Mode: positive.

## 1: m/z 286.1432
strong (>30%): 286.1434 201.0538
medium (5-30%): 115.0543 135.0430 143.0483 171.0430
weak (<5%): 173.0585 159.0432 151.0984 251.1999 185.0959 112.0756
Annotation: Level 2: Piperine | C17H19NO3 | [M+H]+ | O=C(C=CC=Cc1ccc2c(c1)OCO2)N1CCCCC1. Class: Alkaloids and derivatives. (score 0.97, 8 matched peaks). Retention time: 0.6 min.
Peak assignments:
  286.1434: C17H20NO3+ precursor
  201.0538: C12H9O3+ loss of C5H11N
  159.0432: C10H7O2+
  143.0483: C10H7O+
  115.0543: C9H7+

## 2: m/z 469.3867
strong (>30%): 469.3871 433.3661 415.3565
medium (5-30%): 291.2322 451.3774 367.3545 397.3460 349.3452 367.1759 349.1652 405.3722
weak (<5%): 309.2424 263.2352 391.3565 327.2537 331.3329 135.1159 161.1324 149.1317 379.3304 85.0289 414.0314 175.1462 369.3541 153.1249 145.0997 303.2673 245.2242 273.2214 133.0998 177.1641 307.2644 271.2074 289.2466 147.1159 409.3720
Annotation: C28H53O5+; most likely C28H52O5 as [M+H]+. No structure assigned. Retention time: 1.5 min.
Peak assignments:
  469.3871: C28H53O5+ precursor
  451.3774: C28H51O4+ loss of H2O
  433.3661: C28H49O3+ loss of 2 H2O
  415.3565: C28H47O2+ loss of 3 H2O
  405.3722: C27H49O2+ loss of CH2O2 + H2O
  397.3460: C28H45O+ loss of H8O4
  391.3565: C26H47O2+ loss of C2H6O3
  349.3452: C24H45O+
  327.2537: C19H35O4+
  309.2424: C19H33O3+

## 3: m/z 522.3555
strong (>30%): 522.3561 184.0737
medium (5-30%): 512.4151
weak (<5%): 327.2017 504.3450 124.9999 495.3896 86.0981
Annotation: Composition C26H53NO7P+; not identified further. Class: Glycerophospholipids. Retention time: 1.6 min.
Peak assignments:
  522.3561: C26H53NO7P+ precursor
  504.3450: C26H51NO6P+ loss of H2O
  184.0737: C5H15NO4P+

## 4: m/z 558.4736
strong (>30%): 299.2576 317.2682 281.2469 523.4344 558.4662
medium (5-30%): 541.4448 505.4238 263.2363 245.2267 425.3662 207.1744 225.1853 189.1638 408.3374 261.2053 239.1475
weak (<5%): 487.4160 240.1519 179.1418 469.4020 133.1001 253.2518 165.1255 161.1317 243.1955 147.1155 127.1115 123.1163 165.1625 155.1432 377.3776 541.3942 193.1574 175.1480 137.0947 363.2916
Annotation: Ion formula probably C32H64NO6+. Retention time: 1.8 min.
Peak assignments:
  541.4448: C32H61O6+ loss of NH3
  523.4344: C32H59O5+ loss of H2O + NH3
  505.4238: C32H57O4+ loss of 2 H2O + NH3
  487.4160: C32H55O3+ loss of H9NO3
  425.3662: C29H47NO+•
  317.2682: C18H37O4+
  299.2576: C18H35O3+
  281.2469: C18H33O2+
  263.2363: C18H31O+
  261.2053: C14H29O4+
  245.2267: C18H29+
  239.1475: C10H23O6+
  225.1853: C14H25O2+
  207.1744: C14H23O+
  189.1638: C14H21+

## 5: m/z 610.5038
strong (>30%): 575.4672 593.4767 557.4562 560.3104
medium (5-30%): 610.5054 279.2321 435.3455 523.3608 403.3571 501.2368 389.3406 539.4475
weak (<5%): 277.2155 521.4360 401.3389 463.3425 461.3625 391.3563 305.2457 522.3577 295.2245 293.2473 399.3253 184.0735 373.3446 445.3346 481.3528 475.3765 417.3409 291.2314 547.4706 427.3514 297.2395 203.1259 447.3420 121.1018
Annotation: C36H68NO6+; most likely C36H64O6 as [M+NH4]+. No structure assigned. Retention time: 1.9 min.
Peak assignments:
  610.5054: C36H68NO6+ precursor
  593.4767: C36H65O6+ loss of NH3
  575.4672: C36H63O5+ loss of H2O + NH3
  557.4562: C36H61O4+ loss of 2 H2O + NH3
  539.4475: C36H59O3+ loss of H9NO3
  521.4360: C36H57O2+ loss of H11NO4
  435.3455: C27H47O4+
  403.3571: C27H47O2+
  389.3406: C26H45O2+
  279.2321: C18H31O2+
  277.2155: C18H29O2+

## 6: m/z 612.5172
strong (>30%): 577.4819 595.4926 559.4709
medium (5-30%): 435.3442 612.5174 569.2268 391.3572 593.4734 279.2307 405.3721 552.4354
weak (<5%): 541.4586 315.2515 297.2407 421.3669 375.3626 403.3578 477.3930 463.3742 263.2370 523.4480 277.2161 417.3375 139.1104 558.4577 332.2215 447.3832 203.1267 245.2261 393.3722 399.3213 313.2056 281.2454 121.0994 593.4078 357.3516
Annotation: C36H70NO6+; most likely C36H66O6 as [M+NH4]+. No structure assigned. Retention time: 2.2 min.
Peak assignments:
  612.5174: C36H70NO6+ precursor
  595.4926: C36H67O6+ loss of NH3
  577.4819: C36H65O5+ loss of H2O + NH3
  559.4709: C36H63O4+ loss of 2 H2O + NH3
  541.4586: C36H61O3+ loss of H9NO3
  405.3721: C27H49O2+
  391.3572: C26H47O2+
  279.2307: C18H31O2+

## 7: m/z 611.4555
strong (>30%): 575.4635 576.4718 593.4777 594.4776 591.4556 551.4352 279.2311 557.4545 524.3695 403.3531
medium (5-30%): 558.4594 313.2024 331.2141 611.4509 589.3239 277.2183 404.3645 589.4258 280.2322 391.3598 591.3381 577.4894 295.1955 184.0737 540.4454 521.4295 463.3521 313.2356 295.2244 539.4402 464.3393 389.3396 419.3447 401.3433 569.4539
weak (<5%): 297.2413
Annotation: Unassigned. Retention time: 2.3 min.

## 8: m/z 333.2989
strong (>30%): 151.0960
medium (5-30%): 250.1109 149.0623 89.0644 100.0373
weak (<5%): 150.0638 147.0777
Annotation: C19H41O4+; most likely C19H40O4 as [M+H]+. No structure assigned. Class: Organooxygen compounds. Retention time: 2.3 min.
Peak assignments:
  151.0960: C6H15O4+
Chance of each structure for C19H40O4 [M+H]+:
  2-[2-(2-tridecoxyethoxy)ethoxy]ethanol, CCCCCCCCCCCCCOCCOCCOCCO: 0.46
  2-[2-[2-(11-methyldodecoxy)ethoxy]ethoxy]ethanol, CC(C)CCCCCCCCCCOCCOCCOCCO: 0.04
  other: 0.50

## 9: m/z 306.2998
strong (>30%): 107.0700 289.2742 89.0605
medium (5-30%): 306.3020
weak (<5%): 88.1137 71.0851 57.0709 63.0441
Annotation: C17H40NO3+; most likely C17H36O3 as [M+NH4]+. No structure assigned. Class: Organooxygen compounds. Retention time: 2.4 min.
Peak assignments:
  306.3020: C17H40NO3+ precursor
  289.2742: C17H37O3+ loss of NH3
  107.0700: C4H11O3+
Chance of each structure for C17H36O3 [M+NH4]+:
  2-(2-tridecoxyethoxy)ethanol, CCCCCCCCCCCCCOCCOCCO: 0.44
  2-[2-(11-methyldodecoxy)ethoxy]ethanol, CC(C)CCCCCCCCCCOCCOCCO: 0.03
  other: 0.53

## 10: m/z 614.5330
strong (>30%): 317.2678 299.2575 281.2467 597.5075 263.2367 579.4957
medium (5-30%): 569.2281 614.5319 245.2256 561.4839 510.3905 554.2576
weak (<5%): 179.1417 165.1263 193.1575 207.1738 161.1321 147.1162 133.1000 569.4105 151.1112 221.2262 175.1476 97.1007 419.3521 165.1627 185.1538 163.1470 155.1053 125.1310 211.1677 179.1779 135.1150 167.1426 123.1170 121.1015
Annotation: Composition C36H72NO6+; not identified further. Retention time: 2.9 min.
Peak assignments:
  614.5319: C36H72NO6+ precursor
  597.5075: C36H69O6+ loss of NH3
  579.4957: C36H67O5+ loss of H2O + NH3
  317.2678: C18H37O4+
  299.2575: C18H35O3+
  281.2467: C18H33O2+
  263.2367: C18H31O+
  245.2256: C18H29+

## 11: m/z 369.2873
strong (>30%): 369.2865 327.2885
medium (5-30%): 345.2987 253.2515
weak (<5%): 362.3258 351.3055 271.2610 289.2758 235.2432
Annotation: Unassigned. Retention time: 3.2 min.

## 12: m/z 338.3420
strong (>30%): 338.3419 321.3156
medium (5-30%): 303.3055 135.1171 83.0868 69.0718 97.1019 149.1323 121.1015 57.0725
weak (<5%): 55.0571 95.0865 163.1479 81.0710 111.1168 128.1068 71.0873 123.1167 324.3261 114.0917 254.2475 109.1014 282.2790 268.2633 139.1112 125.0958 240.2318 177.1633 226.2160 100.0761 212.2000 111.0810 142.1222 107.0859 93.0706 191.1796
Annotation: Composition C22H44NO+; not identified further. Class: Fatty Acyls. Retention time: 4.5 min.
Peak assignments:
  338.3419: C22H44NO+ precursor
  324.3261: C21H42NO+ loss of CH2
  321.3156: C22H41O+ loss of NH3
  303.3055: C22H39+ loss of H2O + NH3
  282.2790: C18H36NO+ loss of C4H8
  268.2633: C17H34NO+ loss of C5H10
  254.2475: C16H32NO+ loss of C6H12
  240.2318: C15H30NO+ loss of C7H14
  226.2160: C14H28NO+
  212.2000: C13H26NO+
  177.1633: C13H21+
  163.1479: C12H19+
  149.1323: C11H17+
  142.1222: C8H16NO+
  139.1112: C9H15O+
  135.1171: C10H15+
  128.1068: C7H14NO+
  125.0958: C8H13O+
  123.1167: C9H15+
  121.1015: C9H13+
  114.0917: C6H12NO+
  111.1168: C8H15+
  111.0810: C7H11O+
  109.1014: C8H13+
  107.0859: C8H11+
  100.0761: C5H10NO+
  97.1019: C7H13+
  95.0865: C7H11+
  93.0706: C7H9+
  81.0710: C6H9+

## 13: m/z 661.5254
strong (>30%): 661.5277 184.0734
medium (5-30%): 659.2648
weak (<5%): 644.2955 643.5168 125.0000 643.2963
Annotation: [M+H]+ of SM 31:1;O2, C36H73N2O6P (rule-based lipid annotation). Retention time: 4.8 min.
Peak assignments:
  661.5277: C36H74N2O6P+ precursor
  184.0734: C5H15NO4P+

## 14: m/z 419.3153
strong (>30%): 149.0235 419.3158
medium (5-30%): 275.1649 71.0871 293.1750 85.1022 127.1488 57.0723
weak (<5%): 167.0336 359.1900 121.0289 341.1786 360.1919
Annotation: Composition C26H43O4+; not identified further. Class: Benzene and substituted derivatives. Retention time: 4.9 min.
Peak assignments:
  419.3158: C26H43O4+ precursor
  293.1750: C17H25O4+
  275.1649: C17H23O3+
  167.0336: C8H7O4+
  149.0235: C8H5O3+
  127.1488: C9H19+
  85.1022: C6H13+

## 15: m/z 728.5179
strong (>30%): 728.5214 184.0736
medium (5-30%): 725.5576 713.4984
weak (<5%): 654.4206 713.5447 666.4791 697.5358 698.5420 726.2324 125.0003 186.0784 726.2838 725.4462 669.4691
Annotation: Fragments are those of a phosphatidylcholine. Mass fits PC 32:3, C40H74NO8P, as [M+H]+. Only the total of carbons and double bonds is known. Retention time: 5.2 min.
Peak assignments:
  728.5214: C40H75NO8P+ precursor
  713.4984: C39H72NO8P+•
  184.0736: C5H15NO4P+

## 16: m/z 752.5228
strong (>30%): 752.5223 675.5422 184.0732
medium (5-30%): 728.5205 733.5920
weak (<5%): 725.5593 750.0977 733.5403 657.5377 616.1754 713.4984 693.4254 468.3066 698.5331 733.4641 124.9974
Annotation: PC 34:5, C42H74NO8P, [M+H]+; phosphatidylcholine by its class-specific fragments. Sum composition; the individual chains are not resolved. Retention time: 5.2 min.
Peak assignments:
  752.5223: C42H75NO8P+ precursor
  184.0732: C5H15NO4P+

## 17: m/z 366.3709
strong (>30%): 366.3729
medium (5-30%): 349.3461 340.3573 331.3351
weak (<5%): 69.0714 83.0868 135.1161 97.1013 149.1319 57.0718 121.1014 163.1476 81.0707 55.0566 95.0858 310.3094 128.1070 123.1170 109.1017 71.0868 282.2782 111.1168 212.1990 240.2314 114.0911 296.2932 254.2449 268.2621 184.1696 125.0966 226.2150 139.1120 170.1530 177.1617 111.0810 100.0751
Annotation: Composition C24H48NO+; not identified further. Class: Fatty Acyls. Retention time: 5.4 min.
Peak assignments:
  366.3729: C24H48NO+ precursor
  349.3461: C24H45O+ loss of NH3
  340.3573: C22H46NO+ loss of C2H2
  331.3351: C24H43+ loss of H2O + NH3
  310.3094: C20H40NO+ loss of C4H8
  296.2932: C19H38NO+ loss of C5H10
  282.2782: C18H36NO+ loss of C6H12
  268.2621: C17H34NO+ loss of C7H14
  240.2314: C15H30NO+
  184.1696: C11H22NO+
  170.1530: C10H20NO+
  163.1476: C12H19+
  149.1319: C11H17+
  139.1120: C9H15O+
  135.1161: C10H15+
  128.1070: C7H14NO+
  125.0966: C8H13O+
  123.1170: C9H15+
  121.1014: C9H13+
  114.0911: C6H12NO+
  111.1168: C8H15+
  111.0810: C7H11O+
  109.1017: C8H13+
  100.0751: C5H10NO+
  97.1013: C7H13+
  95.0858: C7H11+
  81.0707: C6H9+

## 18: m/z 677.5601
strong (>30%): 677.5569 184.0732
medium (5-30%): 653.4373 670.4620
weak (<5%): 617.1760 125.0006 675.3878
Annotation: sphingomyelin; SM 32:0;O2; C37H77N2O6P; [M+H]+. Only the total of carbons and double bonds is known. Retention time: 5.5 min.
Peak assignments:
  677.5569: C37H78N2O6P+ precursor
  184.0732: C5H15NO4P+

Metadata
Run details: run type: pooled QC
Project: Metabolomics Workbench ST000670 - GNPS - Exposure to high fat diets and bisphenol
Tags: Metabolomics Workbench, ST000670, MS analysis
